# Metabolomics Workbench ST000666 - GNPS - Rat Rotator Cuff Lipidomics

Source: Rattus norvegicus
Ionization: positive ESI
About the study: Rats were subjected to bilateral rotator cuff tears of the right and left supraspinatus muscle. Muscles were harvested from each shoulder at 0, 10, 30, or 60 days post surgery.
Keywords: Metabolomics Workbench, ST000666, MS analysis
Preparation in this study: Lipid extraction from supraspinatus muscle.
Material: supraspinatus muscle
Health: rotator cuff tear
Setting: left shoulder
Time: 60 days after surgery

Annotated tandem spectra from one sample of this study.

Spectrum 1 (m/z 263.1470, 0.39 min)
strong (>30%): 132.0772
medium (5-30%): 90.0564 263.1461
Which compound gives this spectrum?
The ion is C8H19N6O4+. Class: Carboxylic acids and derivatives. (p = 1.00).
Fragment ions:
- 132.0772 C4H10N3O2+
- 263.1461 precursor

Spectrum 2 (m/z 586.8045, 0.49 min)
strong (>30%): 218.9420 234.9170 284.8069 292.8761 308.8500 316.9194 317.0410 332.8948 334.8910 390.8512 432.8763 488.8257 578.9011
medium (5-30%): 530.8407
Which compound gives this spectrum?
Unknown.

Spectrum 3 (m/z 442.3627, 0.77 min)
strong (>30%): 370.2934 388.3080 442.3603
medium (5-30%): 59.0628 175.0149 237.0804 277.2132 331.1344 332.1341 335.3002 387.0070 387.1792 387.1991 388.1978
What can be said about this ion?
Unassigned.

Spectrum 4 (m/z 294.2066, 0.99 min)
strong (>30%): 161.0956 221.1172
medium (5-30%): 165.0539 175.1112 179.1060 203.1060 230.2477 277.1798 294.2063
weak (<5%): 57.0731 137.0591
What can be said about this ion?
The ion is C17H28NO3+. Class: Benzene and substituted derivatives. (p = 1.00).
Fragment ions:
- 161.0956 C11H13O+
- 165.0539 C9H9O3+
- 175.1112 C12H15O+
- 179.1060 C11H15O2+
- 221.1172 C13H17O3+ (C4H11N lost)
- 277.1798 C17H25O3+ (NH3 lost)
- 294.2063 precursor

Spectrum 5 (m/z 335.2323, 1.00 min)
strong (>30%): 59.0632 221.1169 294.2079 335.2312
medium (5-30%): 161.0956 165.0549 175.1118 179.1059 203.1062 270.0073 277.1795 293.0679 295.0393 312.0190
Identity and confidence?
The ion is C19H31N2O3+. Another ion of the same compound would help confirm this. (p = 0.96).
Fragment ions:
- 161.0956 C11H13O+
- 165.0549 C9H9O3+
- 175.1118 C12H15O+
- 179.1059 C11H15O2+
- 203.1062 C13H15O2+
- 221.1169 C13H17O3+
- 277.1795 C17H25O3+ (C2H6N2 lost)
- 294.2079 C17H28NO3+ (C2H3N lost)
- 335.2312 precursor

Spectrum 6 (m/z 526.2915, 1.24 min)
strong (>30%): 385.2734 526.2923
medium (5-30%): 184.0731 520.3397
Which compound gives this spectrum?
The ion is C27H45NO7P+. Class: Glycerophospholipids. (p = 1.00).
Fragment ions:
- 184.0731 C5H15NO4P+
- 385.2734 C25H37O3+
- 526.2923 precursor

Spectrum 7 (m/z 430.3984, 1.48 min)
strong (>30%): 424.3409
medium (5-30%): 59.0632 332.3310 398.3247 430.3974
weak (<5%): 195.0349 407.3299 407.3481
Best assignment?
No annotation.

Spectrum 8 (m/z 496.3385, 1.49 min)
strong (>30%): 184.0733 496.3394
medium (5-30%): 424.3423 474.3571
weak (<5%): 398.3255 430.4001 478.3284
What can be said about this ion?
The ion is C24H51NO7P+. Class: Glycerophospholipids. (p = 1.00).
Fragment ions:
- 184.0733 C5H15NO4P+
- 478.3284 C24H49NO6P+ (H2O lost)
- 496.3394 precursor

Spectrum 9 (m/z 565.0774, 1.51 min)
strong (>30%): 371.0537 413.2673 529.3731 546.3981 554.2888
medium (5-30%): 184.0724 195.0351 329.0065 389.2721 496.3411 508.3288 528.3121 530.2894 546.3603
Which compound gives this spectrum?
Unknown.

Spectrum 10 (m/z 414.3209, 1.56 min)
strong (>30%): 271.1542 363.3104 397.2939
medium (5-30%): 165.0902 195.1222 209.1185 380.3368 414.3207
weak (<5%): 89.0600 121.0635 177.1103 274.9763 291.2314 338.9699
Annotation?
Precursor ion composition C23H44NO5+; no structure assigned.
Fragment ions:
- 165.0902 C10H13O2+
- 195.1222 C8H19O5+
- 209.1185 C12H17O3+
- 271.1542 C14H23O5+
- 397.2939 C23H41O5+ (NH3 lost)
- 414.3207 precursor

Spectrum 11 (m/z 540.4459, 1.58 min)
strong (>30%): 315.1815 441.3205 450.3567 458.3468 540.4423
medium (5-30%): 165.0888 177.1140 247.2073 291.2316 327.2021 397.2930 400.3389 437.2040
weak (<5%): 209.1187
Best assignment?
Not annotated.

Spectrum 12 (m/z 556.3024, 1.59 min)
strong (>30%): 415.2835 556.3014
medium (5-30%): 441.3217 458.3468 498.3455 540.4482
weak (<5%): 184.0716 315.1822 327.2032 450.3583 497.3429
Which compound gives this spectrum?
The ion is C28H47NO8P+. Class: Glycerophospholipids. (p = 0.94).
Fragment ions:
- 415.2835 C26H39O4+
- 556.3014 precursor

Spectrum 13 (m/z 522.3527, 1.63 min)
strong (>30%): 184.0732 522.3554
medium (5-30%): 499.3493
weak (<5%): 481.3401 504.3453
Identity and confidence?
The ion is C26H53NO7P+. Class: Glycerophospholipids. (p = 0.99).
Fragment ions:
- 184.0732 C5H15NO4P+
- 504.3453 C26H51NO6P+ (H2O lost)
- 522.3554 precursor

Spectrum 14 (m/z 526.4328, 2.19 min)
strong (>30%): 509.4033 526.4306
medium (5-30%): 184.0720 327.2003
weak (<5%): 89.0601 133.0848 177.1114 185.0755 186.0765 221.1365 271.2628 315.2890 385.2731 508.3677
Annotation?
C27H60NO8+; most likely C27H56O8 as [M+NH4]+. No structure assigned. Class: Organooxygen compounds. (p = 0.93).
Fragment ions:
- 184.0720 C9H12O4+•
- 271.2628 C17H35O2+
- 327.2003 C14H31O8+
- 509.4033 C27H57O8+ (NH3 lost)
- 526.4306 precursor
Structure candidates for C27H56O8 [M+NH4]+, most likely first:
- 38% CCCCCCCCCCCCCOCCOCCOCCOCCOCCOCCOCCO
- 9% CC(C)CCCCCCCCCCOCCOCCOCCOCCOCCOCCOCCO
- 53% not listed

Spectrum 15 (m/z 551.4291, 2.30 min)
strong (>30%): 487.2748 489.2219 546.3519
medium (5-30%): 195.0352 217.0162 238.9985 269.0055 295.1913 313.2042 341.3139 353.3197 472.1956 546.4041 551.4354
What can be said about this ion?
No annotation.

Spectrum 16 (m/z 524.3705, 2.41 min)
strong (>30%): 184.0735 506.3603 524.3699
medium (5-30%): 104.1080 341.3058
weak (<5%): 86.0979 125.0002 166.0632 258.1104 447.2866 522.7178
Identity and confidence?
lysophosphatidylcholine; LPC 18:0; C26H54NO7P; [M+H]+. Branching and the place of the chain on the backbone are not determined.
Fragment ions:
- 104.1080 C5H14NO+
- 184.0735 C5H15NO4P+
- 258.1104 C8H21NO6P+
- 341.3058 C21H41O3+
- 447.2866 C23H44O6P+ (C3H11NO lost)
- 506.3603 C26H53NO6P+ (H2O lost)
- 524.3699 precursor

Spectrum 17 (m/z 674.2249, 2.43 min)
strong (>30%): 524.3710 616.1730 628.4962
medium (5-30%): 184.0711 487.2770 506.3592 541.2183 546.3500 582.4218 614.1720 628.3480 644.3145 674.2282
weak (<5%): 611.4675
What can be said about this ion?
Not annotated.

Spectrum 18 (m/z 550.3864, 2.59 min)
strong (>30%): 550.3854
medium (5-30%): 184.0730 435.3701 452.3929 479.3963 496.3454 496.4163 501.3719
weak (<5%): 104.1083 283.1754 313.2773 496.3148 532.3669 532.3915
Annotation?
Fragments are those of a lysophosphatidylcholine. Mass fits LPC 20:1, C28H56NO7P, as [M+H]+. The chain is known only by its carbons and double bonds.
Fragment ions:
- 184.0730 C5H15NO4P+
- 550.3854 precursor

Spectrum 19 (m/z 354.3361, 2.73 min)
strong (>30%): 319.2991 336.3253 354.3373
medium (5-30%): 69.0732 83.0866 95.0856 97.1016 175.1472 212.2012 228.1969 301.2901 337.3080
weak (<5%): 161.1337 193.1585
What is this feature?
The ion is C22H44NO2+. (p = 1.00).
Fragment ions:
- 83.0866 C6H11+
- 95.0856 C7H11+
- 97.1016 C7H13+
- 161.1337 C12H17+
- 175.1472 C13H19+
- 193.1585 C13H21O+
- 212.2012 C13H26NO+
- 228.1969 C13H26NO2+
- 301.2901 C22H37+ (2 H2O + NH3 lost)
- 319.2991 C22H39O+ (H2O + NH3 lost)
- 336.3253 C22H42NO+ (H2O lost)
- 354.3373 precursor

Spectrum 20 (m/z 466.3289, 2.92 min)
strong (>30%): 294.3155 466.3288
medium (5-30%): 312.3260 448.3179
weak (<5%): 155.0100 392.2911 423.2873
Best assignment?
The ion is C23H49NO6P+. Class: Glycerophospholipids. (p = 1.00).
Fragment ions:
- 294.3155 C20H40N+
- 312.3260 C20H42NO+
- 392.2911 C20H43NO4P+ (C3H6O2 lost)
- 448.3179 C23H47NO5P+ (H2O lost)
- 466.3288 precursor
